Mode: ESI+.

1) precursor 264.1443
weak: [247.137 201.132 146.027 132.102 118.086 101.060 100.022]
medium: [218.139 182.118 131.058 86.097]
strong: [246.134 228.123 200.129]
C11H22NO6+; most likely C11H21NO6 as [M+H]+. No structure assigned. (p = 0.98). Retention 24 s.
Fragment ions: 86.097 C5H12N+ (loss of C6H10O6) | 101.060 C5H9O2+ (loss of C6H13NO4) | 118.086 C5H12NO2+ (loss of C6H10O4) | 132.102 C6H14NO2+ (loss of C5H8O4) | 182.118 C10H16NO2+ (loss of CH6O4) | 200.129 C10H18NO3+ (loss of CH2O2 + H2O) | 218.139 C10H20NO4+ (loss of CH2O2) | 228.123 C11H18NO4+ (loss of 2 H2O) | 246.134 C11H20NO5+ (loss of H2O)
Possible structures for C11H21NO6 [M+H]+ (probability): CC(C)CC(NCC(=O)C(O)C(O)CO)C(=O)O: 19% | CC(C)CC(NCC1(O)OCC(O)C1O)C(=O)O (in silico): 6% | none of these: 75%

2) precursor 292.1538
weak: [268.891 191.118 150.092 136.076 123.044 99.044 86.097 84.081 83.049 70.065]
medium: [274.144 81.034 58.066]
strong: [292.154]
Best ion formula, uncertain: C16H22NO4+. (p = 0.86). Retention 36 s.
Fragment ions: 58.066 C3H8N+ | 70.065 C4H8N+ | 81.034 C5H5O+ | 83.049 C5H7O+ | 84.081 C5H10N+ | 86.097 C5H12N+ | 99.044 C5H7O2+ (loss of C11H15NO2) | 123.044 C7H7O2+ (loss of C9H15NO2) | 136.076 C8H10NO+ (loss of C8H12O3) | 150.092 C9H12NO+ (loss of C7H10O3) | 274.144 C16H20NO3+ (loss of H2O) | 292.154 C16H22NO4+ precursor

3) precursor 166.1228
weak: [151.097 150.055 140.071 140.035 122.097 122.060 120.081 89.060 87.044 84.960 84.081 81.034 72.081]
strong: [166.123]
Composition C10H16NO+; not identified further. (p = 0.97). Retention 25 s.
Fragment ions: 72.081 C4H10N+ (loss of C6H6O) | 81.034 C5H5O+ (loss of C5H11N) | 84.081 C5H10N+ (loss of C5H6O) | 120.081 C8H10N+ (loss of C2H6O) | 122.060 C7H8NO+ (loss of C3H8) | 122.097 C8H12N+ (loss of C2H4O) | 166.123 C10H16NO+ precursor

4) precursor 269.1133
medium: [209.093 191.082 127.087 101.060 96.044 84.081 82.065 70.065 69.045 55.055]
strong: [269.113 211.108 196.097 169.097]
Composition C12H17N2O5+; not identified further. (p = 0.99). Retention 28 s.
Fragment ions: 55.055 C4H7+ | 69.045 C3H5N2+ | 70.065 C4H8N+ (loss of C8H9NO5) | 82.065 C5H8N+ (loss of C7H9NO5) | 84.081 C5H10N+ (loss of C7H7NO5) | 96.044 C5H6NO+ (loss of C7H11NO4) | 101.060 C5H9O2+ (loss of C7H8N2O3) | 127.087 C6H11N2O+ (loss of C6H6O4) | 169.097 C8H13N2O2+ (loss of C4H4O3) | 191.082 C10H11N2O2+ (loss of C2H6O3) | 196.097 C10H14NO3+ (loss of C2H3NO2) | 209.093 C10H13N2O3+ (loss of C2H4O2) | 211.108 C10H15N2O3+ (loss of C2H2O2) | 269.113 C12H17N2O5+ precursor

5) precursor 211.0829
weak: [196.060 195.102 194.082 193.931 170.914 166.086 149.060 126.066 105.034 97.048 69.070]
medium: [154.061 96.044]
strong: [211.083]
C8H11N4O3+; most likely C8H10N4O3 as [M+H]+. No structure assigned. (p = 0.97). Retention 82 s.
Fragment ions: 69.070 C5H9+ (loss of C3H2N4O3) | 96.044 C5H6NO+ (loss of C3H5N3O2) | 126.066 C5H8N3O+ (loss of C3H3NO2) | 154.061 C6H8N3O2+ (loss of C2H3NO) | 196.060 C7H8N4O3+• | 211.083 C8H11N4O3+ precursor
Possible structures for C8H10N4O3 [M+H]+ (probability): 1,3,7-trimethyluric acid, Cn1c(=O)c2c(nc(O)n2C)n(C)c1=O: 41% | 1,7,9-trimethyl-3H-purine-2,6,8-trione, Cn1c(=O)[nH]c2c(c1=O)n(C)c(=O)n2C: 12% | 1,3,9-trimethyluric acid, Cn1c(=O)c2[nH]c(=O)n(C)c2n(C)c1=O: 10% | none of these: 37%

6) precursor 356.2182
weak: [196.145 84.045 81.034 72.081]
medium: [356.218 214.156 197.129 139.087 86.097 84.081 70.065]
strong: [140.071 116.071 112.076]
C17H30N3O5+; most likely C17H29N3O5 as [M+H]+. No structure assigned. (p = 0.92). Retention 111 s.
Fragment ions: 70.065 C4H8N+ | 72.081 C4H10N+ | 81.034 C5H5O+ | 84.045 C4H6NO+ | 84.081 C5H10N+ | 86.097 C5H12N+ | 112.076 C6H10NO+ | 116.071 C5H10NO2+ | 139.087 C7H11N2O+ | 140.071 C7H10NO2+ | 196.145 C10H18N3O+ (loss of C7H12O4) | 197.129 C10H17N2O2+ (loss of C7H13NO3) | 214.156 C10H20N3O2+ (loss of C7H10O3) | 356.218 C17H30N3O5+ precursor

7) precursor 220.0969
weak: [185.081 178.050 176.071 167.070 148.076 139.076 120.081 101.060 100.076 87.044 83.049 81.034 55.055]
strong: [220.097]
Composition C12H14NO3+; not identified further. (p = 1.00). Retention 56 s.
Fragment ions: 55.055 C4H7+ (loss of C8H7NO3) | 81.034 C5H5O+ (loss of C7H9NO2) | 83.049 C5H7O+ (loss of C7H7NO2) | 87.044 C4H7O2+ (loss of C8H7NO) | 100.076 C5H10NO+ (loss of C7H4O2) | 101.060 C5H9O2+ (loss of C7H5NO) | 120.081 C8H10N+ (loss of C4H4O3) | 139.076 C8H11O2+ (loss of C4H3NO) | 148.076 C9H10NO+ (loss of C3H4O2) | 167.070 C9H11O3+ (loss of C3H3N) | 176.071 C10H10NO2+ (loss of C2H4O) | 178.050 C9H8NO3+ (loss of C3H6) | 220.097 C12H14NO3+ precursor

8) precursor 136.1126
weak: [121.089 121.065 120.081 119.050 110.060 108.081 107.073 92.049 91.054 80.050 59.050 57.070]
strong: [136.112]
Composition C9H14N+; not identified further. (p = 0.98). Retention 29 s.
Fragment ions: 57.070 C4H9+ (loss of C5H5N) | 80.050 C5H6N+ (loss of C4H8) | 91.054 C7H7+ (loss of C2H7N) | 92.049 C6H6N+ (loss of C3H8) | 107.073 C7H9N+• | 108.081 C7H10N+ (loss of C2H4) | 120.081 C8H10N+ (loss of CH4) | 121.089 C8H11N+• | 136.112 C9H14N+ precursor

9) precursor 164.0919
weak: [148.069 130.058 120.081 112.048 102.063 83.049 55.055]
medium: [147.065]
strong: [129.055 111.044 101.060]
Composition C6H14NO4+; not identified further. (p = 1.00). Retention 52 s.
Fragment ions: 55.055 C4H7+ (loss of C2H7NO4) | 83.049 C5H7O+ (loss of CH7NO3) | 101.060 C5H9O2+ (loss of CH5NO2) | 111.044 C6H7O2+ (loss of 2 H2O + NH3) | 129.055 C6H9O3+ (loss of H2O + NH3) | 147.065 C6H11O4+ (loss of NH3)

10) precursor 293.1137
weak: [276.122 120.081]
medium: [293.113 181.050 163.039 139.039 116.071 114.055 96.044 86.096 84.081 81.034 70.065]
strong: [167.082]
C14H17N2O5+; most likely C14H16N2O5 as [M+H]+. No structure assigned. (p = 0.75). Retention 116 s.
Fragment ions: 70.065 C4H8N+ | 81.034 C5H5O+ | 84.081 C5H10N+ | 86.096 C5H12N+ | 96.044 C5H6NO+ (loss of C9H11NO4) | 114.055 C5H8NO2+ (loss of C9H9NO3) | 116.071 C5H10NO2+ (loss of C9H7NO3) | 120.081 C8H10N+ (loss of C6H7NO5) | 139.039 C7H7O3+ (loss of C7H10N2O2) | 163.039 C9H7O3+ (loss of C5H10N2O2) | 167.082 C8H11N2O2+ (loss of C6H6O3) | 181.050 C9H9O4+ (loss of C5H8N2O) | 293.113 C14H17N2O5+ precursor

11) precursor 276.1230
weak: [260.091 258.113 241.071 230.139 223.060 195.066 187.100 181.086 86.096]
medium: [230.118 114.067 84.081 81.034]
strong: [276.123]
Composition C15H18NO4+; not identified further. (p = 0.97). Retention 84 s.
Fragment ions: 81.034 C5H5O+ (loss of C10H13NO3) | 84.081 C5H10N+ (loss of C10H8O4) | 86.096 C5H12N+ (loss of C10H6O4) | 181.086 C10H13O3+ (loss of C5H5NO) | 187.100 C12H13NO+• | 195.066 C10H11O4+ (loss of C5H7N) | 230.118 C14H16NO2+ (loss of CH2O2) | 258.113 C15H16NO3+ (loss of H2O) | 276.123 C15H18NO4+ precursor
Possible structures for C15H17NO4 [M+H]+ (probability): CC=CC=CC(=O)NC(Cc1ccc(O)cc1)C(=O)O: 37% | none of these: 63%

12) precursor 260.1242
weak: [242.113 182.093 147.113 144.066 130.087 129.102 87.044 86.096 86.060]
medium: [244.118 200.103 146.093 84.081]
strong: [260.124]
Composition C10H18N3O5+; not identified further. (p = 0.99). Retention 19 s.
Fragment ions: 84.081 C5H10N+ (loss of C5H8N2O5) | 86.060 C4H8NO+ (loss of C6H10N2O4) | 86.096 C5H12N+ (loss of C5H6N2O5) | 87.044 C4H7O2+ (loss of C6H11N3O3) | 129.102 C6H13N2O+ (loss of C4H5NO4) | 130.087 C6H12NO2+ (loss of C4H6N2O3) | 144.066 C6H10NO3+ (loss of C4H8N2O2) | 146.093 C5H12N3O2+ (loss of C5H6O3) | 147.113 C6H15N2O2+ (loss of C4H3NO3) | 182.093 C8H12N3O2+ (loss of C2H6O3) | 200.103 C8H14N3O3+ (loss of C2H4O2) | 242.113 C10H16N3O4+ (loss of H2O) | 260.124 C10H18N3O5+ precursor

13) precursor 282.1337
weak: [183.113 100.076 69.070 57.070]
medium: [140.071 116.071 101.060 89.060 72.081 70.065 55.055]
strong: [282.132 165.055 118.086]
C14H20NO5+; most likely C14H19NO5 as [M+H]+. No structure assigned. (p = 0.71). Retention 81 s.
Fragment ions: 55.055 C4H7+ | 57.070 C4H9+ | 69.070 C5H9+ | 70.065 C4H8N+ | 72.081 C4H10N+ | 89.060 C4H9O2+ (loss of C10H11NO3) | 100.076 C5H10NO+ (loss of C9H10O4) | 101.060 C5H9O2+ (loss of C9H11NO3) | 116.071 C5H10NO2+ (loss of C9H10O3) | 118.086 C5H12NO2+ (loss of C9H8O3) | 140.071 C7H10NO2+ (loss of C7H10O3) | 165.055 C9H9O3+ (loss of C5H11NO2) | 282.132 C14H20NO5+ precursor

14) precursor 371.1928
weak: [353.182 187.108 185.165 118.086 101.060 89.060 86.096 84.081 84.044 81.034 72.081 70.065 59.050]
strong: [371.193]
Best ion formula, uncertain: C16H27N4O6+. (p = 0.60). Retention 70 s.
Fragment ions: 59.050 C3H7O+ | 70.065 C4H8N+ | 72.081 C4H10N+ | 81.034 C5H5O+ | 84.044 C4H6NO+ | 84.081 C5H10N+ | 86.096 C5H12N+ | 89.060 C4H9O2+ | 101.060 C5H9O2+ | 118.086 C5H12NO2+ | 185.165 C10H21N2O+ (loss of C6H6N2O5) | 187.108 C8H15N2O3+ (loss of C8H12N2O3) | 353.182 C16H25N4O5+ (loss of H2O) | 371.193 C16H27N4O6+ precursor

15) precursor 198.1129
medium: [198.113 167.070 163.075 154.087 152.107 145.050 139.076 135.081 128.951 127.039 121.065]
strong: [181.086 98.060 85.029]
Formula only (level 4): ion C10H16NO3+; adduct uncertain. Retention 91 s.
Fragment ions: 85.029 C4H5O2+ (loss of C6H11NO) | 98.060 C5H8NO+ (loss of C5H8O2) | 121.065 C8H9O+ (loss of C2H7NO2) | 127.039 C6H7O3+ (loss of C4H9N) | 135.081 C9H11O+ (loss of CH5NO2) | 139.076 C8H11O2+ (loss of C2H5NO) | 152.107 C9H14NO+ (loss of CH2O2) | 154.087 C8H12NO2+ (loss of C2H4O) | 163.075 C10H11O2+ (loss of H2O + NH3) | 167.070 C9H11O3+ (loss of CH5N) | 181.086 C10H13O3+ (loss of NH3) | 198.113 C10H16NO3+ precursor

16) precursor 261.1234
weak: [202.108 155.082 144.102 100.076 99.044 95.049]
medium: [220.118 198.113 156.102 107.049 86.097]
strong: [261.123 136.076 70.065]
Composition C14H17N2O3+; not identified further. (p = 1.00). Retention 88 s.
Fragment ions: 70.065 C4H8N+ (loss of C10H9NO3) | 86.097 C5H12N+ (loss of C9H5NO3) | 95.049 C6H7O+ (loss of C8H10N2O2) | 99.044 C5H7O2+ (loss of C9H10N2O) | 100.076 C5H10NO+ (loss of C9H7NO2) | 107.049 C7H7O+ (loss of C7H10N2O2) | 136.076 C8H10NO+ (loss of C6H7NO2) | 155.082 C7H11N2O2+ (loss of C7H6O) | 156.102 C8H14NO2+ (loss of C6H3NO) | 261.123 C14H17N2O3+ precursor

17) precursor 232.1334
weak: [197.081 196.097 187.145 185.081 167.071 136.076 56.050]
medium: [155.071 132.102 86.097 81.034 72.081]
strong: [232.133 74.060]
Composition C14H18NO2+; not identified further. (p = 0.97). Retention 85 s.
Fragment ions: 56.050 C3H6N+ (loss of C11H12O2) | 72.081 C4H10N+ (loss of C10H8O2) | 74.060 C3H8NO+ (loss of C11H10O) | 81.034 C5H5O+ (loss of C9H13NO) | 86.097 C5H12N+ (loss of C9H6O2) | 132.102 C6H14NO2+ (loss of C8H4) | 136.076 C8H10NO+ (loss of C6H8O) | 232.133 C14H18NO2+ precursor

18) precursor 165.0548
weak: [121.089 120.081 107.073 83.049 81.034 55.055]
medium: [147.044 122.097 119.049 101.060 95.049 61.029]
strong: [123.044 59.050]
The ion is best explained as C9H9O3+. Retention 23 s.
Fragment ions: 61.029 C2H5O2+ (loss of C7H4O) | 81.034 C5H5O+ (loss of C4H4O2) | 83.049 C5H7O+ (loss of C4H2O2) | 95.049 C6H7O+ (loss of C3H2O2) | 119.049 C8H7O+ (loss of CH2O2) | 123.044 C7H7O2+ (loss of C2H2O) | 147.044 C9H7O2+ (loss of H2O)

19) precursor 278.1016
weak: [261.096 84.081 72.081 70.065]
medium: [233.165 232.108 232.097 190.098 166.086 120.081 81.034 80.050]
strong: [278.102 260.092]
Best ion formula, uncertain: C14H16NO5+. (p = 0.57). Retention 75 s.
Fragment ions: 70.065 C4H8N+ | 72.081 C4H10N+ | 80.050 C5H6N+ (loss of C9H10O5) | 81.034 C5H5O+ (loss of C9H11NO4) | 84.081 C5H10N+ (loss of C9H6O5) | 120.081 C8H10N+ (loss of C6H6O5) | 166.086 C9H12NO2+ (loss of C5H4O3) | 190.098 C12H14O2+• | 232.097 C13H14NO3+ (loss of CH2O2) | 260.092 C14H14NO4+ (loss of H2O) | 278.102 C14H16NO5+ precursor

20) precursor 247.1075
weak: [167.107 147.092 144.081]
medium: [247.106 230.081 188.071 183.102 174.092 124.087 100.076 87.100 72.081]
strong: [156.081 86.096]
C13H15N2O3+; most likely C13H14N2O3 as [M+H]+. No structure assigned. (p = 0.93). Retention 111 s.
Fragment ions: 72.081 C4H10N+ (loss of C9H5NO3) | 100.076 C5H10NO+ (loss of C8H5NO2) | 144.081 C10H10N+ (loss of C3H5NO3) | 147.092 C9H11N2+ (loss of C4H4O3) | 156.081 C11H10N+ (loss of C2H5NO3) | 174.092 C11H12NO+ (loss of C2H3NO2) | 188.071 C11H10NO2+ (loss of C2H5NO) | 230.081 C13H12NO3+ (loss of NH3) | 247.106 C13H15N2O3+ precursor
Possible structures for C13H14N2O3 [M+H]+ (probability): O=C(O)C1Cc2c([nH]c3ccccc23)C(CO)N1: 20% | none of these: 80%

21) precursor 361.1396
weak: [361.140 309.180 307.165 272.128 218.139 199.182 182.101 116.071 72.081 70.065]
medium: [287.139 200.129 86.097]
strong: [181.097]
C18H21N2O6+; most likely C18H20N2O6 as [M+H]+. No structure assigned. (p = 0.82). Retention 89 s.
Fragment ions: 70.065 C4H8N+ | 72.081 C4H10N+ | 86.097 C5H12N+ | 116.071 C5H10NO2+ | 181.097 C9H13N2O2+ (loss of C9H8O4) | 272.128 C16H18NO3+ (loss of C2H3NO3) | 287.139 C16H19N2O3+ (loss of C2H2O3) | 361.140 C18H21N2O6+ precursor

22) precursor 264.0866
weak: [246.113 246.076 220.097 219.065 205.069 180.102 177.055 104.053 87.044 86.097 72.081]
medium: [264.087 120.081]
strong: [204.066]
C13H14NO5+; most likely C13H13NO5 as [M+H]+. No structure assigned. (p = 0.74). Retention 111 s.
Fragment ions: 87.044 C4H7O2+ (loss of C9H7NO3) | 120.081 C8H10N+ (loss of C5H4O5) | 177.055 C10H9O3+ (loss of C3H5NO2) | 180.102 C10H14NO2+ (loss of C3O3) | 204.066 C11H10NO3+ (loss of C2H4O2) | 220.097 C12H14NO3+ (loss of CO2) | 246.076 C13H12NO4+ (loss of H2O) | 264.087 C13H14NO5+ precursor

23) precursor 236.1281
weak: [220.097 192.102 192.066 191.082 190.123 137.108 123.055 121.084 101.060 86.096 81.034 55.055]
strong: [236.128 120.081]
C13H18NO3+; most likely C13H17NO3 as [M+H]+. No structure assigned. (p = 0.94). Retention 36 s.
Fragment ions: 55.055 C4H7+ (loss of C9H11NO3) | 81.034 C5H5O+ (loss of C8H13NO2) | 101.060 C5H9O2+ (loss of C8H9NO) | 120.081 C8H10N+ (loss of C5H8O3) | 192.066 C10H10NO3+ (loss of C3H8) | 192.102 C11H14NO2+ (loss of C2H4O) | 220.097 C12H14NO3+ (loss of CH4) | 236.128 C13H18NO3+ precursor
Possible structures for C13H17NO3 [M+H]+ (probability): Phe-C4:0, CCCC(=O)NC(Cc1ccccc1)C(=O)O: 29% | 2-(2-methylpropanoylamino)-3-phenylpropanoic acid, CC(C)C(=O)NC(Cc1ccccc1)C(=O)O: 8% | none of these: 63%

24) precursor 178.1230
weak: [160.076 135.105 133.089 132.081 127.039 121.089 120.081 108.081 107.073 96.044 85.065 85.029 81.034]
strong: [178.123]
Composition C11H16NO+; not identified further. (p = 0.99). Retention 29 s.
Fragment ions: 81.034 C5H5O+ (loss of C6H11N) | 85.065 C5H9O+ (loss of C6H7N) | 96.044 C5H6NO+ (loss of C6H10) | 107.073 C7H9N+• | 108.081 C7H10N+ (loss of C4H6O) | 120.081 C8H10N+ (loss of C3H6O) | 121.089 C8H11N+• | 132.081 C9H10N+ (loss of C2H6O) | 135.105 C9H13N+• | 178.123 C11H16NO+ precursor

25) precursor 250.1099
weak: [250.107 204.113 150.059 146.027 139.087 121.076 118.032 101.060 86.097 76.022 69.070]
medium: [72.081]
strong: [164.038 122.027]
C10H20NO4S+; most likely C10H19NO4S as [M+H]+. No structure assigned. Likely class: Carboxylic acids and derivatives. (p = 0.94). Retention 113 s.
Fragment ions: 69.070 C5H9+ (loss of C5H11NO4S) | 72.081 C4H10N+ (loss of C6H10O4S) | 76.022 C2H6NS+ (loss of C8H14O4) | 86.097 C5H12N+ (loss of C5H8O4S) | 118.032 C4H8NOS+ (loss of C6H12O3) | 122.027 C3H8NO2S+ (loss of C7H12O2) | 146.027 C5H8NO2S+ (loss of C5H12O2) | 164.038 C5H10NO3S+ (loss of C5H10O)
Possible structures for C10H19NO4S [M+H]+ (probability): N-acetylfelinine*, CC(=O)NC(CSC(C)(C)CCO)C(=O)O: 17% | CC(=O)NC(CSCCC(C)(C)O)C(=O)O: 4% | none of these: 79%

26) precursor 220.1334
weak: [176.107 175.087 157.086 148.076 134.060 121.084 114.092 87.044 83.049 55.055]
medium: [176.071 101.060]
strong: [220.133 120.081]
Composition C13H18NO2+; not identified further. (p = 0.93). Retention 66 s.
Fragment ions: 55.055 C4H7+ (loss of C9H11NO2) | 83.049 C5H7O+ (loss of C8H11NO) | 87.044 C4H7O2+ (loss of C9H11N) | 101.060 C5H9O2+ (loss of C8H9N) | 114.092 C6H12NO+ (loss of C7H6O) | 120.081 C8H10N+ (loss of C5H8O2) | 134.060 C8H8NO+ (loss of C5H10O) | 148.076 C9H10NO+ (loss of C4H8O) | 176.071 C10H10NO2+ (loss of C3H8) | 176.107 C11H14NO+ (loss of C2H4O) | 220.133 C13H18NO2+ precursor

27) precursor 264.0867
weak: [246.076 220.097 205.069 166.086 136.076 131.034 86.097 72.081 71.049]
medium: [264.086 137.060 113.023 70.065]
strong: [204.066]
C13H14NO5+; most likely C13H13NO5 as [M+H]+. No structure assigned. (p = 0.75). Retention 89 s.
Fragment ions: 70.065 C4H8N+ (loss of C9H6O5) | 71.049 C4H7O+ (loss of C9H7NO4) | 113.023 C5H5O3+ (loss of C8H9NO2) | 131.034 C5H7O4+ (loss of C8H7NO) | 136.076 C8H10NO+ (loss of C5H4O4) | 137.060 C8H9O2+ (loss of C5H5NO3) | 166.086 C9H12NO2+ (loss of C4H2O3) | 204.066 C11H10NO3+ (loss of C2H4O2) | 220.097 C12H14NO3+ (loss of CO2) | 246.076 C13H12NO4+ (loss of H2O) | 264.086 C13H14NO5+ precursor

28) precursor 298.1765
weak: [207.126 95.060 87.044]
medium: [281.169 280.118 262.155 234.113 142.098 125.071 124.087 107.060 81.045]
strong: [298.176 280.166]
C14H24N3O4+; most likely C14H23N3O4 as [M+H]+. No structure assigned. (p = 0.89). Retention 46 s.
Fragment ions: 81.045 C4H5N2+ | 87.044 C4H7O2+ | 95.060 C5H7N2+ | 107.060 C6H7N2+ (loss of C8H17NO4) | 124.087 C6H10N3+ (loss of C8H14O4) | 125.071 C6H9N2O+ (loss of C8H15NO3) | 142.098 C6H12N3O+ (loss of C8H12O3) | 207.126 C12H17NO2+• | 234.113 C13H16NO3+ (loss of CH8N2O) | 262.155 C14H20N3O2+ (loss of 2 H2O) | 280.166 C14H22N3O3+ (loss of H2O) | 298.176 C14H24N3O4+ precursor
Possible structures for C14H23N3O4 [M+H]+ (probability): O=C(O)CCCCCCC(=O)NC(CO)Cc1cnc[nH]1 (in silico): 20% | none of these: 80%

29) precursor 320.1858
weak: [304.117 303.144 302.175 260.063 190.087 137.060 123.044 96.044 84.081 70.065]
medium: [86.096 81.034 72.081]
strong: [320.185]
Composition C18H26NO4+; not identified further. (p = 1.00). Retention 107 s.
Fragment ions: 70.065 C4H8N+ | 72.081 C4H10N+ | 81.034 C5H5O+ | 84.081 C5H10N+ | 86.096 C5H12N+ | 96.044 C5H6NO+ | 123.044 C7H7O2+ (loss of C11H19NO2) | 137.060 C8H9O2+ (loss of C10H17NO2) | 190.087 C11H12NO2+ (loss of C7H14O2) | 302.175 C18H24NO3+ (loss of H2O) | 320.185 C18H26NO4+ precursor

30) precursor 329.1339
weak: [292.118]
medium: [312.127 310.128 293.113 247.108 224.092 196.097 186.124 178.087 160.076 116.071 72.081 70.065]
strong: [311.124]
C14H21N2O7+; most likely C14H20N2O7 as [M+H]+. No structure assigned. (p = 0.94). Retention 35 s.
Fragment ions: 70.065 C4H8N+ | 72.081 C4H10N+ | 116.071 C5H10NO2+ | 160.076 C10H10NO+ (loss of C4H11NO6) | 178.087 C10H12NO2+ (loss of C4H9NO5) | 196.097 C10H14NO3+ (loss of C4H7NO4) | 224.092 C11H14NO4+ (loss of C3H7NO3) | 247.108 C13H15N2O3+ (loss of CH6O4) | 293.113 C14H17N2O5+ (loss of 2 H2O) | 311.124 C14H19N2O6+ (loss of H2O)

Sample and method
Source: Homo sapiens
MS platform: Q Exactive
Study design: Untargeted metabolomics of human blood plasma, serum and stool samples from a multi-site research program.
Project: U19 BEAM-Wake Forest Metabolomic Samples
